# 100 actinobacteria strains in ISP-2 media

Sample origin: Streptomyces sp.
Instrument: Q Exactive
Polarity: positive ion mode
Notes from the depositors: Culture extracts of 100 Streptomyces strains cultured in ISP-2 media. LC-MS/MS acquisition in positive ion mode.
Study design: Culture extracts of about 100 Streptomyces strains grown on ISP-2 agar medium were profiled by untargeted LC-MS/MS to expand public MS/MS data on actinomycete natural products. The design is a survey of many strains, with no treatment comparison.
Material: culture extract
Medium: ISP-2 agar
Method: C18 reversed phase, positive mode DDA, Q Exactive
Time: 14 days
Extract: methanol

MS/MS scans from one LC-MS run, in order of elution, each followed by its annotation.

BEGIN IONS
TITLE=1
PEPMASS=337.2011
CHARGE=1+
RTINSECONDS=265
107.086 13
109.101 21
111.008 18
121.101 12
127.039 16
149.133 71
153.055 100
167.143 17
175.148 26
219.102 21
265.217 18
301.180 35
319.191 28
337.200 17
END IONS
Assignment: Assigned ions: 301.180 C19H25O3+, 153.055 C8H9O3+, 149.133 C11H17+. Composition C19H29O5+; not identified further.

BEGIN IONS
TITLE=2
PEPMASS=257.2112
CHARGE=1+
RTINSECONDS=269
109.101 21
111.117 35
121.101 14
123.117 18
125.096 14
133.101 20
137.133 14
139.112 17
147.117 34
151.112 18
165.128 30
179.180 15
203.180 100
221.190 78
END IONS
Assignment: Fragments: 221.190 C15H25O+, 203.180 C15H23+. Likely formula C15H28O3 ([M+H]+, ion C15H29O3+).

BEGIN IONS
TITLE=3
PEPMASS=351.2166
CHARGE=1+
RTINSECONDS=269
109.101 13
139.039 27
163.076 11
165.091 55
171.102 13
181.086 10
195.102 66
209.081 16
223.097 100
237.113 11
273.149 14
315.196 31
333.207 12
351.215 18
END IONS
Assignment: Main product ions: 223.097 C12H15O4+, 195.102 C11H15O3+, 165.091 C10H13O2+. Composition C20H31O5+; not identified further.

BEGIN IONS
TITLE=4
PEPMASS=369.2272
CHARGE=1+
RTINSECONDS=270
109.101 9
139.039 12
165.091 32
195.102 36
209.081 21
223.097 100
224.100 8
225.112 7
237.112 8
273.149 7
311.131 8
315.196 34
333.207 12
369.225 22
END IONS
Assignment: Fragments: 223.097 C12H15O4+, 195.102 C11H15O3+. Ion formula probably C20H33O6+.

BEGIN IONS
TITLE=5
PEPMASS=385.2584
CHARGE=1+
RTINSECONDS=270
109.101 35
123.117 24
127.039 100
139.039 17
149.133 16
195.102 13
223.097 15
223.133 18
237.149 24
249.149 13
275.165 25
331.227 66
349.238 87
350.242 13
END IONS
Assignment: Fragments: 349.238 C21H33O4+, 331.227 C21H31O3+, 127.039 C6H7O3+, 109.101 C8H13+. Likely formula C21H36O6 ([M+H]+, ion C21H37O6+). Likely class: Fatty Acyls.

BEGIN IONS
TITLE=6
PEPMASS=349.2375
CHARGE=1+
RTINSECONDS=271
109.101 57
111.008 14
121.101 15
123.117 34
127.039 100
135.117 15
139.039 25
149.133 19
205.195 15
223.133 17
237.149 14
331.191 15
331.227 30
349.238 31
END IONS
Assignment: Peaks explained: 127.039 C6H7O3+, 123.117 C9H15+, 109.101 C8H13+. Composition C21H33O4+; not identified further. Co-elutes with 5, which gives this ion as a fragment: possibly formed in the source.

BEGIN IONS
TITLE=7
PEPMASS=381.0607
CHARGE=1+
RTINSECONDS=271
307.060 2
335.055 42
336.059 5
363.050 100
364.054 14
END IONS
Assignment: Fragment formulas: 363.050 C20H11O7+, 335.055 C19H11O6+. Composition C20H13O8+; not identified further.

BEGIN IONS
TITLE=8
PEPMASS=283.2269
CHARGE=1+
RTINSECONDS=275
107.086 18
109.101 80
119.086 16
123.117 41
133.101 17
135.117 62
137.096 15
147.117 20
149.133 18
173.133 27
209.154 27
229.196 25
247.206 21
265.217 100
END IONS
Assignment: Fragments: 265.217 C17H29O2+, 229.196 C17H25+, 209.154 C13H21O2+, 135.117 C10H15+, 123.117 C9H15+, 109.101 C8H13+. Composition C17H31O3+; not identified further.

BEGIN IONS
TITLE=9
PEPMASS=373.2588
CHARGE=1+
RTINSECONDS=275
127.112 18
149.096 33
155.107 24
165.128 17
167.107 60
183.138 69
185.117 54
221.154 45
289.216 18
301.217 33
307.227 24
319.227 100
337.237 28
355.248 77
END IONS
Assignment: Assigned ions: 355.248 C20H35O5+, 319.227 C20H31O3+, 183.138 C11H19O2+, 167.107 C10H15O2+. Likely formula C20H36O6 ([M+H]+, ion C20H37O6+).

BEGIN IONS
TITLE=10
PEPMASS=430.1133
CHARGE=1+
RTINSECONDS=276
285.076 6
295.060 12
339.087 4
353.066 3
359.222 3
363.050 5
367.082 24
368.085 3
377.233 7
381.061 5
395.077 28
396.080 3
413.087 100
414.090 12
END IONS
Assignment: Fragment formulas: 413.087 C21H17O9+, 395.077 C21H15O8+. Composition C21H20NO9+; not identified further. Likely class: Tetracyclines.

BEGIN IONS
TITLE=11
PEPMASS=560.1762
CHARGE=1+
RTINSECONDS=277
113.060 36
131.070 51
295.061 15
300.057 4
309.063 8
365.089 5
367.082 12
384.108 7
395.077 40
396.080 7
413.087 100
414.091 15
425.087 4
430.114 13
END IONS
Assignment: Fragment formulas: 430.114 C21H20NO9+, 413.087 C21H17O9+, 395.077 C21H15O8+, 295.061 C17H11O5+, 131.070 C6H11O3+, 113.060 C6H9O2+. Likely formula C27H29NO12 ([M+H]+, ion C27H30NO12+).

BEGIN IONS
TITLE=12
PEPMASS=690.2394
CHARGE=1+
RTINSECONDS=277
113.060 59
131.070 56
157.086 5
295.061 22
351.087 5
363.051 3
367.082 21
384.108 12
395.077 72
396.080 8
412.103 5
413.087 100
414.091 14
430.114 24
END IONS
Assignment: Main product ions: 413.087 C21H17O9+, 395.077 C21H15O8+, 113.060 C6H9O2+. Likely formula C33H39NO15 ([M+H]+, ion C33H40NO15+).

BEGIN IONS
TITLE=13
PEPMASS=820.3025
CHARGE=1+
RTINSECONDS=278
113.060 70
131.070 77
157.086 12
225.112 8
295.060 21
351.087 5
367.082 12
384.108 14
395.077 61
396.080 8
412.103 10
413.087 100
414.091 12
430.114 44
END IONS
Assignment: Composition C39H50NO18+; not identified further.

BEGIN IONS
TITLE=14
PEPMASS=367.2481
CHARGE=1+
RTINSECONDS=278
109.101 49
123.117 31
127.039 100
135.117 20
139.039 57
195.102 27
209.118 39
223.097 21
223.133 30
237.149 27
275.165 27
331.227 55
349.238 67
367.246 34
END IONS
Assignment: Peaks explained: 349.238 C21H33O4+, 331.227 C21H31O3+, 139.039 C7H7O3+, 127.039 C6H7O3+. Composition C21H35O5+; not identified further.

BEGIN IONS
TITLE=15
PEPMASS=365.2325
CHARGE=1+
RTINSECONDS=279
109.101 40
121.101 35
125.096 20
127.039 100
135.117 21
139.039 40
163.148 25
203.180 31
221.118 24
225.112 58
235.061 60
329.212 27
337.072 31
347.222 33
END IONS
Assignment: Peaks explained: 347.222 C21H31O4+, 225.112 C12H17O4+, 139.039 C7H7O3+, 127.039 C6H7O3+, 121.101 C9H13+, 109.101 C8H13+. Composition C21H33O5+; not identified further.

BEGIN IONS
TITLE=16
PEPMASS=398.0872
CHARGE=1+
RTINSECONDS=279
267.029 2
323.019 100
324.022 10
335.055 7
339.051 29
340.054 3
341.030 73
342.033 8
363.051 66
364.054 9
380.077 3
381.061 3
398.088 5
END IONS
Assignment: Composition C20H16NO8+; not identified further. Another ion of the same compound would help confirm this.

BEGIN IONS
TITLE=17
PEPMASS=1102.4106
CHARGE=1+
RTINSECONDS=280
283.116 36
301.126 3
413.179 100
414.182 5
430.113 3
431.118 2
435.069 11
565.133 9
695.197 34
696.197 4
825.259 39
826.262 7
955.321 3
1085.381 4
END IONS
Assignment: Not annotated.

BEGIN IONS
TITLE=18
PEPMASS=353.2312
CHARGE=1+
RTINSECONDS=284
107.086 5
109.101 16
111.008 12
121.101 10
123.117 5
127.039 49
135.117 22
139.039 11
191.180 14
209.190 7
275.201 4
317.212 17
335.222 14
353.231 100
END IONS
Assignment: Fragments: 317.212 C20H29O3+, 135.117 C10H15+, 127.039 C6H7O3+. Composition C20H33O5+; not identified further.

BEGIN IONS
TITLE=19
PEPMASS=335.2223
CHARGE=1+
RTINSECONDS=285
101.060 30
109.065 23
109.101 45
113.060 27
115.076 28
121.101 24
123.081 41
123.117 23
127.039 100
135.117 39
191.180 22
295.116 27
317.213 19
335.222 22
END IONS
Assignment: Peaks explained: 127.039 C6H7O3+, 109.101 C8H13+. Composition C20H31O4+; not identified further.

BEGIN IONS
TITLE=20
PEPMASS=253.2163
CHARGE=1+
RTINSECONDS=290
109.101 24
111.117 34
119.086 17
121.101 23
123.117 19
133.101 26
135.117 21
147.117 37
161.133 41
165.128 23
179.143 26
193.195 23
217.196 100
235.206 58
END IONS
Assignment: Fragment formulas: 235.206 C16H27O+, 217.196 C16H25+, 133.101 C10H13+, 111.117 C8H15+. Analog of FA 18:1; mass difference -30.0470, -C2H6. So [M+H]+ of C16H28O2. The scaffold is a hypothesis.
